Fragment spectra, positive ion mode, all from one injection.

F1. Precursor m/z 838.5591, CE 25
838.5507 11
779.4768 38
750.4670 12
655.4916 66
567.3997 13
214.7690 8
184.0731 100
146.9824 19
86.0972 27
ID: Composition C46H81NO10P+; not identified further. Class: Glycerophospholipids. Retention time: 5.6 min.
Assigned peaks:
m/z 184.0731 C9H12O4+•
m/z 86.0972 C5H12N+

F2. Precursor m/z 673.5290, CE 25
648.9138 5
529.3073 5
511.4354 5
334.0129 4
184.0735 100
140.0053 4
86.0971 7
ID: sphingomyelin; SM 32:2;O2; C37H73N2O6P; [M+H]+. Retention time: 5.8 min.
Assigned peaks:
m/z 184.0735 C5H15NO4P+
m/z 86.0971 C5H12N+

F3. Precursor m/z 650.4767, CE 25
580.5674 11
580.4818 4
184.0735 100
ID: Lipid: PC 26:0 (C34H68NO8P, [M+H]+). Retention time: 5.8 min.
Assigned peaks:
m/z 184.0735 C5H15NO4P+

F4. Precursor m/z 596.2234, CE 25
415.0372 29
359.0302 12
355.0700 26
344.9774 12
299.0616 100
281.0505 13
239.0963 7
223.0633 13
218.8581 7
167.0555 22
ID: Unassigned. Retention time: 5.9 min.

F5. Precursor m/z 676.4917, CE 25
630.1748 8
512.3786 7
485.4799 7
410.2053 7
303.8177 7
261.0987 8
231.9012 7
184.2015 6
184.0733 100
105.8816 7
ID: PC 28:1, C36H70NO8P, [M+H]+; phosphatidylcholine by its class-specific fragments. Retention time: 6.0 min.
Assigned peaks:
m/z 184.0733 C5H15NO4P+

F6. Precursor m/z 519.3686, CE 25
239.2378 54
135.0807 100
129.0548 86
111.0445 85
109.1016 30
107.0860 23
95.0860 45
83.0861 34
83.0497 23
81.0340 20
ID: Tentative composition C31H51O6+. Retention time: 6.0 min.
Assigned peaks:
m/z 239.2378 C16H31O+
m/z 135.0807 C9H11O+
m/z 129.0548 C6H9O3+
m/z 111.0445 C6H7O2+
m/z 109.1016 C8H13+
m/z 107.0860 C8H11+
m/z 95.0860 C7H11+
m/z 83.0861 C6H11+
m/z 83.0497 C5H7O+
m/z 81.0340 C5H5O+

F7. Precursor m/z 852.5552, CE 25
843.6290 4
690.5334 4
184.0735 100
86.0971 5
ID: phosphatidylcholine; PC 42:11; C50H78NO8P; [M+H]+. Retention time: 6.3 min.
Assigned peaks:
m/z 184.0735 C5H15NO4P+
m/z 86.0971 C5H12N+

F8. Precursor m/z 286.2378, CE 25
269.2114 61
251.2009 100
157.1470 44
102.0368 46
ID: Composition C16H32NO3+; not identified further. Retention time: 6.3 min.
Chance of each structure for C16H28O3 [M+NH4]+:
3-oxo-2-pentyl-cyclopentanehexanoic acid, CCCCCC1C(=O)CCC1CCCCCC(=O)O (13%)
other (87%)
Assigned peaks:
m/z 269.2114 C16H29O3+ (NH3 lost)
m/z 251.2009 C16H27O2+ (H2O + NH3 lost)

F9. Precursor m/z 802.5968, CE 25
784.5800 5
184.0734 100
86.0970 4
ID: [M+H]+ of PC 36:2;O, C44H84NO9P. Retention time: 6.4 min.
Assigned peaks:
m/z 184.0734 C5H15NO4P+
m/z 86.0970 C5H12N+

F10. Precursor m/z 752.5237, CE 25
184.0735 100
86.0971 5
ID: Lipid: PC 34:5 (C42H74NO8P, [M+H]+). Retention time: 6.4 min.
Assigned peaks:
m/z 184.0735 C5H15NO4P+
m/z 86.0971 C5H12N+

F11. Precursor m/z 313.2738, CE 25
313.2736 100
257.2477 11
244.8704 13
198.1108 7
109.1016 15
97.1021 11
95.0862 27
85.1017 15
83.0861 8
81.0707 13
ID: Composition C19H37O3+; not identified further. Class: Glycerolipids. Retention time: 6.5 min.
Assigned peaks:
m/z 313.2736 precursor
m/z 257.2477 C16H33O2+ (C3H4O lost)
m/z 109.1016 C8H13+
m/z 97.1021 C7H13+
m/z 95.0862 C7H11+
m/z 85.1017 C6H13+
m/z 83.0861 C6H11+
m/z 81.0707 C6H9+

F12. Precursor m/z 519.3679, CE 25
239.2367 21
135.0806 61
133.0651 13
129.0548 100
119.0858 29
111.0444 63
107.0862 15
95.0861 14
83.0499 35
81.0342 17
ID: Tentative composition C31H51O6+. Retention time: 6.5 min.
Assigned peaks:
m/z 135.0806 C9H11O+
m/z 133.0651 C9H9O+
m/z 129.0548 C6H9O3+
m/z 119.0858 C9H11+
m/z 111.0444 C6H7O2+
m/z 107.0862 C8H11+
m/z 95.0861 C7H11+
m/z 83.0499 C5H7O+
m/z 81.0342 C5H5O+

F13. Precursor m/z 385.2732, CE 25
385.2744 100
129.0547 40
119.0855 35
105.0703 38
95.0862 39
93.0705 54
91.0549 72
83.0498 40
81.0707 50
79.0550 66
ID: Composition C25H37O3+; not identified further. Retention time: 6.5 min.
Assigned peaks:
m/z 385.2744 precursor
m/z 129.0547 C6H9O3+
m/z 119.0855 C9H11+
m/z 105.0703 C8H9+
m/z 95.0862 C7H11+
m/z 93.0705 C7H9+
m/z 91.0549 C7H7+
m/z 83.0498 C5H7O+
m/z 81.0707 C6H9+
m/z 79.0550 C6H7+

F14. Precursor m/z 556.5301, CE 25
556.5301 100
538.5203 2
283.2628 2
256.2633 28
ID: No annotation. Retention time: 6.5 min.

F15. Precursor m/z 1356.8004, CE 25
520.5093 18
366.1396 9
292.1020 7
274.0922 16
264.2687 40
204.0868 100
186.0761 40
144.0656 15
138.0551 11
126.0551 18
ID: Composition C65H118N3O26+; not identified further. Class: Sphingolipids. Retention time: 6.5 min.
Assigned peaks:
m/z 204.0868 C8H14NO5+
m/z 186.0761 C8H12NO4+
m/z 144.0656 C6H10NO3+
m/z 138.0551 C7H8NO2+
m/z 126.0551 C6H8NO2+

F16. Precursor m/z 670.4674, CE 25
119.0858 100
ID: Tentative composition C40H64NO7+. Retention time: 6.6 min.
Assigned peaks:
m/z 119.0858 C9H11+

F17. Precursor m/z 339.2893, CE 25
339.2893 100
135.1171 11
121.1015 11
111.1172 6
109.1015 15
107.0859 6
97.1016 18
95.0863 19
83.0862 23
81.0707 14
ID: Composition C21H39O3+; not identified further. Class: Glycerolipids. Retention time: 6.6 min.
Assigned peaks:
m/z 339.2893 precursor
m/z 135.1171 C10H15+
m/z 121.1015 C9H13+
m/z 111.1172 C8H15+
m/z 109.1015 C8H13+
m/z 107.0859 C8H11+
m/z 97.1016 C7H13+
m/z 95.0863 C7H11+
m/z 83.0862 C6H11+
m/z 81.0707 C6H9+

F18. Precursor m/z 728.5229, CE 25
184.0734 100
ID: Fragments are those of a phosphatidylcholine. Mass fits PC 32:3, C40H74NO8P, as [M+H]+. Sum composition; the individual chains are not resolved. Retention time: 6.6 min.
Assigned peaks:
m/z 184.0734 C5H15NO4P+

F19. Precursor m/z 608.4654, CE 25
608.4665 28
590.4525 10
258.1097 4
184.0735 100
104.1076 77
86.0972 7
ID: Lipid: LPC 24:0 (C32H66NO7P, [M+H]+). Retention time: 6.7 min.
Assigned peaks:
m/z 608.4665 precursor
m/z 184.0735 C5H15NO4P+
m/z 104.1076 C5H14NO+
m/z 86.0972 C5H12N+

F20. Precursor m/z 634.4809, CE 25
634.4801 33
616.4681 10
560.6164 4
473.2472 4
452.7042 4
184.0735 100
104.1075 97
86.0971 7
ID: C34H69NO7P+; most likely C34H68NO7P as [M+H]+. No structure assigned. Class: Glycerophospholipids. Retention time: 6.7 min.
Assigned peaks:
m/z 634.4801 precursor
m/z 184.0735 C5H15NO4P+
m/z 104.1075 C5H14NO+
m/z 86.0971 C5H12N+

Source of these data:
MS platform: Thermo Q Exactive Orbitrap
Method: positive ion mode
Run type: pooled QC
Sample: chromatography: Reversed phase; ACQUITY UPLC CSH C18 (150 x 2.1mm,1.7um); sample source: Renal cancer cells (RCC4) Factor Value[Ion; material: Renal cancer cells (RCC4)
Dataset: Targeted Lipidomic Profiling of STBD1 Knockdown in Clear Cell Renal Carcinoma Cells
